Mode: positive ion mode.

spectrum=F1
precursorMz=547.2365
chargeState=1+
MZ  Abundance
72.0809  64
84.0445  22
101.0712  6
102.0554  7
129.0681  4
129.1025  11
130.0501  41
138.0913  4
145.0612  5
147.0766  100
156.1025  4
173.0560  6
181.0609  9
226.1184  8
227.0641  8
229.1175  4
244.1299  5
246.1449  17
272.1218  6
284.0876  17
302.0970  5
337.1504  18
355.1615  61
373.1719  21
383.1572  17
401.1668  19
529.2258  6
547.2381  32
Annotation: C21H35N6O11+; most likely C21H34N6O11 as [M+H]+. No structure assigned. Class: Polypeptides. (p = 0.95). RT = 2.8 min Energy setting: 32.
Peaks: 547.2381 C21H35N6O11+ precursor | 529.2258 C21H33N6O10+ | 401.1668 C16H25N4O8+ | 383.1572 C16H23N4O7+ | 355.1615 C15H23N4O6+ | 284.0876 C11H14N3O6+ | 246.1449 C10H20N3O4+ | 244.1299 C10H18N3O4+ | 226.1184 C10H16N3O3+ | 181.0609 C8H9N2O3+ | 173.0560 C6H9N2O4+ | 147.0766 C5H11N2O3+ | 145.0612 C5H9N2O3+ | 138.0913 C8H12NO+ | 130.0501 C5H8NO3+ | 129.1025 C6H13N2O+ | 102.0554 C4H8NO2+ | 101.0712 C4H9N2O+ | 84.0445 C4H6NO+ | 72.0809 C4H10N+
Candidates for C21H34N6O11 [M+H]+, with the chance of each: CC(C)C(NC(=O)CNC(=O)C(CC(=O)O)NC(=O)C(N)CCC(=O)O)C(=O)NC(CCC(N)=O)C(=O)O (in silico), p=0.13 | not listed, p=0.87

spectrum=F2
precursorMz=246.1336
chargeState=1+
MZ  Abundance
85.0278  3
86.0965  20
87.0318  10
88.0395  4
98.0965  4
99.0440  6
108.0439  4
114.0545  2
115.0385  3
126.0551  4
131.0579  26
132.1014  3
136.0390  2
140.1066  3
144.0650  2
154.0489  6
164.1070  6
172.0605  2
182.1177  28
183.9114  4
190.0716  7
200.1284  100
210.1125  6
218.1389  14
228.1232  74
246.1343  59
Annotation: Composition C11H20NO5+; not identified further. Class: Carboxylic acids and derivatives. (p = 1.00). RT = 2.8 min Energy setting: 32.
Peaks: 246.1343 C11H20NO5+ precursor | 228.1232 C11H18NO4+ | 218.1389 C10H20NO4+ | 210.1125 C11H16NO3+ | 200.1284 C10H18NO3+ | 190.0716 C7H12NO5+ | 182.1177 C10H16NO2+ | 164.1070 C10H14NO+ | 99.0440 C5H7O2+ | 98.0965 C6H12N+ | 86.0965 C5H12N+

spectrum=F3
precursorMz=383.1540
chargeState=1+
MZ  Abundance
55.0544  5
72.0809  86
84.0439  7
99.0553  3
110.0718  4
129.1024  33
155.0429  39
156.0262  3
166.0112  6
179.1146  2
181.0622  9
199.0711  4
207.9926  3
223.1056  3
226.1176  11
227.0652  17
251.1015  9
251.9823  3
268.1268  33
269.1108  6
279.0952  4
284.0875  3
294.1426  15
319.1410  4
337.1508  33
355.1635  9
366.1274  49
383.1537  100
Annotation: C14H24N4NaO7+; most likely C14H24N4O7 as [M+Na]+. No structure assigned. (p = 0.97). RT = 2.8 min Energy setting: 32.
Peaks: 383.1537 C14H24N4NaO7+ precursor | 366.1274 C14H21N3NaO7+ | 294.1426 C12H21N3NaO4+ | 279.0952 C11H16N2NaO5+ | 269.1108 C10H18N2NaO5+ | 268.1268 C10H19N3NaO4+ | 199.0711 C8H11N2O4+ | 166.0112 C5H5NNaO4+ | 155.0429 C4H8N2NaO3+ | 129.1024 C6H13N2O+ | 110.0718 C5H8N3+ | 84.0439 C4H6NO+ | 72.0809 C4H10N+ | 55.0544 C4H7+

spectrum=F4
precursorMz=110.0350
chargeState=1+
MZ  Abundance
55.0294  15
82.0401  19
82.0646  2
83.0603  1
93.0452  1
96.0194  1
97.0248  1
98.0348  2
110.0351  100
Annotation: Composition C4H4N3O+; not identified further. (p = 0.92). RT = 3.0 min Energy setting: 32.
Peaks: 110.0351 C4H4N3O+ precursor | 96.0194 C3H2N3O+ | 82.0401 C3H4N3+ | 55.0294 C2H3N2+

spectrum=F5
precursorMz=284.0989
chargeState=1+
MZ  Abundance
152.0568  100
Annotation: C10H14N5O5+; most likely C10H13N5O5 as [M+H]+. No structure assigned. Class: Purine nucleosides. (p = 0.97). RT = 2.7 min Energy setting: 32.
Peaks: 152.0568 C5H6N5O+
Candidates for C10H13N5O5 [M+H]+, with the chance of each: Guanosine, Nc1nc2c(ncn2C2OC(CO)C(O)C2O)c(=O)[nH]1, p=0.28 | Crotonoside, Nc1nc(O)nc2c1ncn2C1OC(CO)C(O)C1O, p=0.04 | not listed, p=0.68

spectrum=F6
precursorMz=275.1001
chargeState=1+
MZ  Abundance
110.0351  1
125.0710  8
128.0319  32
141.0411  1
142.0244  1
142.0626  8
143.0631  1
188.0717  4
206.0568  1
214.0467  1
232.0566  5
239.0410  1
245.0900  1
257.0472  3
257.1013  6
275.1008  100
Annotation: C12H16N2NaO4+; most likely C12H16N2O4 as [M+Na]+. No structure assigned. Class: Carboxylic acids and derivatives. (p = 0.95). RT = 3.0 min Energy setting: 32.
Peaks: 275.1008 C12H16N2NaO4+ precursor | 142.0626 C8H9NNa+ | 128.0319 C3H7NNaO3+ | 125.0710 C6H9N2O+
Candidates for C12H16N2O4 [M+Na]+, with the chance of each: Ser-phe, NC(CO)C(=O)NC(Cc1ccccc1)C(=O)O, p=0.30 | H-Phe-Ser-OH, NC(Cc1ccccc1)C(=O)NC(CO)C(=O)O, p=0.29 | not listed, p=0.41

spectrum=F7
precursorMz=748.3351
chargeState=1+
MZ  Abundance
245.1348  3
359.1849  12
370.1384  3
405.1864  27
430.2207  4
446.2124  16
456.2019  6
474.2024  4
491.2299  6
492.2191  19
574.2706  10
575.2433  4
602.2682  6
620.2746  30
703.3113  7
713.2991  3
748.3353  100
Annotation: C29H47N11NaO11+; most likely C29H47N11O11 as [M+Na]+. No structure assigned. Class: Polypeptides. This ion alone may not settle the call. (p = 0.92). RT = 2.8 min Energy setting: 32.
Peaks: 748.3353 C29H47N11NaO11+ precursor | 703.3113 C28H44N10NaO10+

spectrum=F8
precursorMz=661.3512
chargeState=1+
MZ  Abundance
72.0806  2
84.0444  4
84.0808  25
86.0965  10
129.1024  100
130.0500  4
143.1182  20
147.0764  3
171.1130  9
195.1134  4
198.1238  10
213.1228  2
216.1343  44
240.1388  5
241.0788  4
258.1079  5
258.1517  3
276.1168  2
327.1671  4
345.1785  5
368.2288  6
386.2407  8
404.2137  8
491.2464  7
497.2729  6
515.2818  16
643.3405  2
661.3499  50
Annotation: C27H49N8O11+; most likely C27H48N8O11 as [M+H]+. No structure assigned. Class: Carboxylic acids and derivatives. (p = 0.99). RT = 3.0 min Energy setting: 32.
Peaks: 661.3499 C27H49N8O11+ precursor | 515.2818 C22H39N6O8+ | 497.2729 C22H37N6O7+ | 491.2464 C19H35N6O9+ | 386.2407 C17H32N5O5+ | 345.1785 C15H21N8O2+ | 258.1079 C10H16N3O5+ | 240.1388 C16H18NO+ | 216.1343 C9H18N3O3+ | 198.1238 C9H16N3O2+ | 171.1130 C8H15N2O2+ | 143.1182 C7H15N2O+ | 129.1024 C6H13N2O+ | 86.0965 C5H12N+ | 84.0808 C5H10N+ | 84.0444 C4H6NO+

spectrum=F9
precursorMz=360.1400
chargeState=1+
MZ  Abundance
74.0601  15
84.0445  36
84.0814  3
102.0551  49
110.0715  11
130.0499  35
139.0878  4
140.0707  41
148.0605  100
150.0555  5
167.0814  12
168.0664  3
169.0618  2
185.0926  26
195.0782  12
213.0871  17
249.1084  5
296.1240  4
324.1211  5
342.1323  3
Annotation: C14H22N3O8+; most likely C14H21N3O8 as [M+H]+. No structure assigned. (p = 0.97). RT = 2.9 min Energy setting: 32.
Peaks: 249.1084 C9H17N2O6+ | 213.0871 C9H13N2O4+ | 185.0926 C8H13N2O3+ | 167.0814 C8H11N2O2+ | 150.0555 C8H8NO2+ | 148.0605 C5H10NO4+ | 140.0707 C7H10NO2+ | 130.0499 C5H8NO3+ | 110.0715 C5H8N3+ | 102.0551 C4H8NO2+ | 84.0445 C4H6NO+ | 74.0601 C3H8NO+
Candidates, with the chance of each: CC(O)C(NC(=O)C1CCC(=O)N1)C(=O)NC(CCC(=O)O)C(=O)O as [M+H]+ (in silico), p=0.16 | Glu-Thr-Glu, CC(O)C(NC(=O)C(N)CCC(=O)O)C(=O)NC(CCC(=O)O)C(=O)O as [M+H-H2O]+, p=0.06 | not listed, p=0.78

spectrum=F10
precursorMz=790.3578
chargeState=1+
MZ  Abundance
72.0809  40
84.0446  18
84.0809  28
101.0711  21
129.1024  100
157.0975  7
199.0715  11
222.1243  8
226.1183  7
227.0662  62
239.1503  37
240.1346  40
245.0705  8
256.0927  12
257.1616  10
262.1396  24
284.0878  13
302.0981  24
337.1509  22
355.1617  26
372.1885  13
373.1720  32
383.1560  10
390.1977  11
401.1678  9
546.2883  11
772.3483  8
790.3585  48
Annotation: C31H52N9O15+; most likely C31H51N9O15 as [M+H]+. No structure assigned. (p = 0.94). RT = 2.8 min Energy setting: 32.
Peaks: 790.3585 C31H52N9O15+ precursor | 772.3483 C31H50N9O14+ | 337.1509 C15H21N4O5+ | 302.0981 C11H16N3O7+ | 284.0878 C11H14N3O6+ | 262.1396 C10H20N3O5+ | 257.1616 C11H21N4O3+ | 256.0927 C10H14N3O5+ | 245.0705 C16H9N2O+ | 240.1346 C11H18N3O3+ | 239.1503 C11H19N4O2+ | 227.0662 C9H11N2O5+ | 226.1183 C10H16N3O3+ | 222.1243 C11H16N3O2+ | 199.0715 C8H11N2O4+ | 157.0975 C7H13N2O2+ | 129.1024 C6H13N2O+ | 101.0711 C4H9N2O+ | 84.0809 C5H10N+ | 84.0446 C4H6NO+ | 72.0809 C4H10N+

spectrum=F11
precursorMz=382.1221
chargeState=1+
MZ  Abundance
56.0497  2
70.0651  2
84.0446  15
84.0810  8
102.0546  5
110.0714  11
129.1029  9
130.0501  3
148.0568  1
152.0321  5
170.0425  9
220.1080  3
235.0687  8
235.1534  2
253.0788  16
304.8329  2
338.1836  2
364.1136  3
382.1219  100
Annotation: C14H21N3NaO8+; most likely C14H21N3O8 as [M+Na]+. No structure assigned. (p = 0.97). RT = 2.9 min Energy setting: 32.
Peaks: 382.1219 C14H21N3NaO8+ precursor | 253.0788 C9H14N2NaO5+ | 235.0687 C9H12N2NaO4+ | 220.1080 C11H14N3O2+ | 170.0425 C5H9NNaO4+ | 152.0321 C5H7NNaO3+ | 130.0501 C5H8NO3+ | 129.1029 C6H13N2O+ | 110.0714 C5H8N3+ | 102.0546 C4H8NO2+ | 84.0810 C5H10N+ | 84.0446 C4H6NO+ | 70.0651 C4H8N+ | 56.0497 C3H6N+
Candidates for C14H21N3O8 [M+Na]+, with the chance of each: CC(O)C(NC(=O)C1CCC(=O)N1)C(=O)NC(CCC(=O)O)C(=O)O (in silico), p=0.15 | CC=C(NC(=O)C(NC=O)C(C)O)C(=O)NC(CCC(=O)O)C(=O)O (in silico), p=0.03 | not listed, p=0.82

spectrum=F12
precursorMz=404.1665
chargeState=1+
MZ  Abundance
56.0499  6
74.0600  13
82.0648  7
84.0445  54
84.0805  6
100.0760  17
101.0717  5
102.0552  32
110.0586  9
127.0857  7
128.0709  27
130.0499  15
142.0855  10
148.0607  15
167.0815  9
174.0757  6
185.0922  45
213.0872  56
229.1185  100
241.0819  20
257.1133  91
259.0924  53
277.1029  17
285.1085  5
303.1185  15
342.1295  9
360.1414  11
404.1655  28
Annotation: C16H26N3O9+; most likely C16H25N3O9 as [M+H]+. No structure assigned. (p = 0.77). RT = 2.9 min Energy setting: 32.
Peaks: 404.1655 C16H26N3O9+ precursor | 360.1414 C14H22N3O8+ | 342.1295 C14H20N3O7+ | 303.1185 C12H19N2O7+ | 285.1085 C12H17N2O6+ | 277.1029 C10H17N2O7+ | 259.0924 C10H15N2O6+ | 257.1133 C11H17N2O5+ | 241.0819 C10H13N2O5+ | 229.1185 C10H17N2O4+ | 213.0872 C9H13N2O4+ | 185.0922 C8H13N2O3+ | 174.0757 C7H12NO4+ | 167.0815 C8H11N2O2+ | 148.0607 C5H10NO4+ | 142.0855 C7H12NO2+ | 130.0499 C5H8NO3+ | 128.0709 C6H10NO2+ | 127.0857 C6H11N2O+ | 102.0552 C4H8NO2+ | 101.0717 C4H9N2O+ | 100.0760 C5H10NO+ | 84.0805 C5H10N+ | 84.0445 C4H6NO+ | 82.0648 C5H8N+ | 74.0600 C3H8NO+ | 56.0499 C3H6N+

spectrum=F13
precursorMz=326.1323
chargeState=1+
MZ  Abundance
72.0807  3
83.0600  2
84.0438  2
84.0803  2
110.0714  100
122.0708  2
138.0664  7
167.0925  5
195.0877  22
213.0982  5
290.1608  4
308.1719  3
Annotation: C12H21N3NaO6+; most likely C12H21N3O6 as [M+Na]+. No structure assigned. This ion alone may not settle the call. (p = 0.93). RT = 2.9 min Energy setting: 32.
Peaks: 167.0925 C6H15O5+ | 138.0664 C6H8N3O+ | 110.0714 C5H8N3+

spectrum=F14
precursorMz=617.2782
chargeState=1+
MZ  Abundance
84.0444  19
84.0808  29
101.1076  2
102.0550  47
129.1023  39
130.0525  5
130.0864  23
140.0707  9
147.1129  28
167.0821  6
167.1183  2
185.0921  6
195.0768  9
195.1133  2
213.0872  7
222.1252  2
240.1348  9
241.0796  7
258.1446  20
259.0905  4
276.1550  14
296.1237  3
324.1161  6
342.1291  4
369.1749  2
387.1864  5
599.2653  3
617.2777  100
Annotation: C25H41N6O12+; most likely C25H40N6O12 as [M+H]+. No structure assigned. (p = 0.92). RT = 2.9 min Energy setting: 32.
Peaks: 617.2777 C25H41N6O12+ precursor | 599.2653 C25H39N6O11+ | 369.1749 C15H29O10+ | 342.1291 C14H20N3O7+ | 324.1161 C9H18N5O8+ | 296.1237 C13H18N3O5+ | 276.1550 C11H22N3O5+ | 258.1446 C11H20N3O4+ | 240.1348 C11H18N3O3+ | 213.0872 C9H13N2O4+ | 195.1133 C10H15N2O2+ | 195.0768 C9H11N2O3+ | 185.0921 C8H13N2O3+ | 167.1183 C9H15N2O+ | 167.0821 C8H11N2O2+ | 147.1129 C6H15N2O2+ | 140.0707 C7H10NO2+ | 130.0864 C6H12NO2+ | 129.1023 C6H13N2O+ | 102.0550 C4H8NO2+ | 101.1076 C5H13N2+ | 84.0808 C5H10N+ | 84.0444 C4H6NO+
Candidates for C25H40N6O12 [M+H]+, with the chance of each: CC(O)C(NC(=O)C1CCC(=O)N1)C(=O)NC(CCC(=O)O)C(=O)NC(CCC(=O)O)C(=O)NC(CCCCN)C(=O)O (in silico), p=0.21 | not listed, p=0.79

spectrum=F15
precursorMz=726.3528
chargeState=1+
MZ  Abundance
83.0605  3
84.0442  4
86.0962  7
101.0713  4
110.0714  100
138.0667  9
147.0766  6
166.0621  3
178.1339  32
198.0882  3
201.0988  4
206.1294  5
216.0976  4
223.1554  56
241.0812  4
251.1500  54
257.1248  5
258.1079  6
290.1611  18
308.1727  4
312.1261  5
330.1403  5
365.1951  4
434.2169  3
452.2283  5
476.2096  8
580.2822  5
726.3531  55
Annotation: C29H48N11O11+; most likely C29H47N11O11 as [M+H]+. No structure assigned. Class: Polypeptides. (p = 0.99). RT = 2.8 min Energy setting: 32.
Peaks: 726.3531 C29H48N11O11+ precursor | 476.2096 C17H30N7O9+ | 312.1261 C7H18N7O7+ | 290.1611 C14H20N5O2+ | 258.1079 C10H16N3O5+ | 257.1248 C10H17N4O4+ | 223.1554 C11H19N4O+ | 206.1294 C11H16N3O+ | 201.0988 C7H13N4O3+ | 178.1339 C10H16N3+ | 147.0766 C5H11N2O3+ | 138.0667 C6H8N3O+ | 110.0714 C5H8N3+ | 86.0962 C5H12N+
Candidates for C29H47N11O11 [M+H]+, with the chance of each: CC(C)CC(NC(=O)C(N)Cc1cnc[nH]1)C(=O)NCC(=O)NCC(=O)NC(CO)C(=O)NC(CCC(N)=O)C(=O)NC(CCC(N)=O)C(=O)O (in silico), p=0.11 | not listed, p=0.89

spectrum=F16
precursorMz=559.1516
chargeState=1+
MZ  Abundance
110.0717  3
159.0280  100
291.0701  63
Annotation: Composition C20H24N8NaO10+; not identified further. Class: Purine nucleosides. (p = 0.99). RT = 2.8 min Energy setting: 32.
Peaks: 291.0701 C10H12N4NaO5+

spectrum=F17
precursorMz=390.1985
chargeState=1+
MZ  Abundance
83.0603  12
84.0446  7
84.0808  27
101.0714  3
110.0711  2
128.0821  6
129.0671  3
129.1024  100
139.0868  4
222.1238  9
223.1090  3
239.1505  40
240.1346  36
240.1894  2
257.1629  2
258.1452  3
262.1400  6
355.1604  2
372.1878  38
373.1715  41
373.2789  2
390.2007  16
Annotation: Composition C15H28N5O7+; not identified further. Class: Polypeptides. (p = 1.00). RT = 2.8 min Energy setting: 32.
Peaks: 390.2007 C15H28N5O7+ precursor | 373.1715 C15H25N4O7+ | 372.1878 C15H26N5O6+ | 262.1400 C10H20N3O5+ | 240.1346 C11H18N3O3+ | 239.1505 C11H19N4O2+ | 222.1238 C11H16N3O2+ | 129.1024 C6H13N2O+ | 128.0821 C5H10N3O+ | 84.0808 C5H10N+ | 84.0446 C4H6NO+ | 83.0603 C4H7N2+

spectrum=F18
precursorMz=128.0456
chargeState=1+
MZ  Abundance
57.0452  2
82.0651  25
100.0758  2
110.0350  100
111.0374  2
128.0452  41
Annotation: C4H6N3O2+; most likely C4H5N3O2 as [M+H]+. No structure assigned. Class: Azoles. (p = 0.99). RT = 3.0 min Energy setting: 32.
Peaks: 128.0452 C4H6N3O2+ precursor | 110.0350 C4H4N3O+

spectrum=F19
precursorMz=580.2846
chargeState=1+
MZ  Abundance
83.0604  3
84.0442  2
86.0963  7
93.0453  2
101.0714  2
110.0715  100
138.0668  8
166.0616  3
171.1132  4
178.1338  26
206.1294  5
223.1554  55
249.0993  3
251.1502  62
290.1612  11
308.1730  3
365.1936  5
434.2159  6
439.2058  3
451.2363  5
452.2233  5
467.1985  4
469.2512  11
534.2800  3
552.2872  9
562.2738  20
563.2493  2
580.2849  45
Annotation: C24H38N9O8+; most likely C24H37N9O8 as [M+H]+. No structure assigned. Class: Carboxylic acids and derivatives. (p = 0.95). RT = 2.8 min Energy setting: 32.
Peaks: 580.2849 C24H38N9O8+ precursor | 562.2738 C24H36N9O7+ | 552.2872 C23H38N9O7+ | 469.2512 C19H33N8O6+ | 434.2159 C19H28N7O5+ | 365.1936 C16H25N6O4+ | 290.1612 C14H20N5O2+ | 251.1502 C12H19N4O2+ | 223.1554 C11H19N4O+ | 206.1294 C11H16N3O+ | 178.1338 C10H16N3+ | 138.0668 C6H8N3O+ | 110.0715 C5H8N3+ | 86.0963 C5H12N+

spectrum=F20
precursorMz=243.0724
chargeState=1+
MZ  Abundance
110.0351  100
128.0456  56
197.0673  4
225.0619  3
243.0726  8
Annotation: Composition C8H11N4O5+; not identified further. Class: Carboxylic acids and derivatives. (p = 1.00). RT = 3.0 min Energy setting: 32.
Peaks: 243.0726 C8H11N4O5+ precursor | 197.0673 C7H9N4O3+ | 128.0456 C4H6N3O2+ | 110.0351 C4H4N3O+

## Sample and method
Organism: Homo sapiens
MS platform: Thermo Q Exactive HF-X Orbitrap
Study design: Pilot study testing the feasibility of untargeted metabolomics on human seminal plasma from a cohort on environmental effects on sperm and development. Samples are grouped by semen quality and live birth outcome, alongside NIST plasma reference material and pooled QC samples.
Birth outcome: Not-live birth
Clinical group: normal semen quality
Material: seminal plasma
This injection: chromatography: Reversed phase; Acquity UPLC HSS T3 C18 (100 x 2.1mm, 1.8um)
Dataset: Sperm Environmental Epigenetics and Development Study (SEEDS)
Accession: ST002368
